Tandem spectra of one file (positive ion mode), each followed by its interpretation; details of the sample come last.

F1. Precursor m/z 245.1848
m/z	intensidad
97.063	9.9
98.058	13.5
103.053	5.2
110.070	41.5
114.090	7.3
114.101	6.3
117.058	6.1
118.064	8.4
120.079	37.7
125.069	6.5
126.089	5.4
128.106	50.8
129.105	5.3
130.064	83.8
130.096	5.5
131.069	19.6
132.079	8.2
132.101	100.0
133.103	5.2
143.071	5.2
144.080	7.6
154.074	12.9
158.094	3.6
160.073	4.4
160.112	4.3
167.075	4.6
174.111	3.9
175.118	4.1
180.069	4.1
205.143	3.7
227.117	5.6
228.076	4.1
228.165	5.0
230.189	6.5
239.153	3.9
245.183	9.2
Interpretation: Ion C12H25N2O3+, likely [M+H]+ of C12H24N2O3; structure open. Observed at 3.9 min.
Annotated peaks: 97.063 C6H9O+ | 98.058 C5H8NO+ | 103.053 C8H7+ | 114.090 C6H12NO+ | 118.064 C8H8N+ | 120.079 C8H10N+ | 125.069 C6H9N2O+ | 126.089 C7H12NO+ | 128.106 C7H14NO+ | 130.064 C9H8N+ | 132.079 C9H10N+ | 132.101 C6H14NO2+ | 160.112 C11H14N+ (loss of CH11NO3) | 245.183 C12H25N2O3+ precursor

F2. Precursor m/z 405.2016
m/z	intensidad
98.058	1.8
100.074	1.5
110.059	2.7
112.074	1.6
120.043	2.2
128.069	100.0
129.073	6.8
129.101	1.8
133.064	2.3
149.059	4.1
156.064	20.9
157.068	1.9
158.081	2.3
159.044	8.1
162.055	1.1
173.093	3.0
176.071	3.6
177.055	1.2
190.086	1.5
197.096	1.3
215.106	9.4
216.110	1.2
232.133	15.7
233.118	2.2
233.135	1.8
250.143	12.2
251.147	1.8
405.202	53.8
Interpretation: Ion C21H29N2O6+, likely [M+H]+ of C21H28N2O6; structure open. Class: Benzopyrans. Observed at 5.9 min.
Structure candidates for C21H28N2O6 [M+H]+, most likely first: CC(C)CC(NC(=O)C(O)C(=O)C1CCCN1)C1Cc2cccc(O)c2C(=O)O1 (in silico) (0.14) | not listed (0.86)
Annotated peaks: 128.069 C6H10NO2+ | 149.059 C9H9O2+ | 156.064 C7H10NO3+ | 159.044 C10H7O2+ | 215.106 C14H15O2+ | 232.133 C14H18NO2+ | 250.143 C14H20NO3+ | 405.202 C21H29N2O6+ precursor

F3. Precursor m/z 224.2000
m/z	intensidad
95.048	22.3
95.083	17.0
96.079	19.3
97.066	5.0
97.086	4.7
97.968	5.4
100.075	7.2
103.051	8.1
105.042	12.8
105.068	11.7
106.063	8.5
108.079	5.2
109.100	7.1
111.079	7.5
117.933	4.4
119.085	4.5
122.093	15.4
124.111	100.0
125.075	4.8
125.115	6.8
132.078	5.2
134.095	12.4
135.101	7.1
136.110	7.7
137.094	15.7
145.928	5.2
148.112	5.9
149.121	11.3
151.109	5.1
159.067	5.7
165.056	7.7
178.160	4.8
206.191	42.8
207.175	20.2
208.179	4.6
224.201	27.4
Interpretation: Ion C14H26NO+, likely [M+H]+ of C14H25NO; structure open. Observed at 5.9 min.
Annotated peaks: 95.048 C6H7O+ | 95.083 C7H11+ | 96.079 C6H10N+ | 97.066 C6H9O+ | 100.075 C5H10NO+ | 105.068 C8H9+ | 106.063 C7H8N+ | 108.079 C7H10N+ | 109.100 C8H13+ | 111.079 C7H11O+ | 119.085 C9H11+ | 122.093 C8H12N+ | 124.111 C8H14N+ | 136.110 C9H14N+ (loss of C5H12O) | 137.094 C9H13O+ (loss of C5H13N) | 151.109 C10H15O+ (loss of C4H11N) | 206.191 C14H24N+ (loss of H2O) | 224.201 C14H26NO+ precursor

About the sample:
Species: Xenorhabdus
MS platform: impact
Preparation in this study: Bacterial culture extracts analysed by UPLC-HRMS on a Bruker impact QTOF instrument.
Data set: Xenorhabdus Photorhabdus GoetheUni
Tags: Xenorhabdus, Photorhabus
Repository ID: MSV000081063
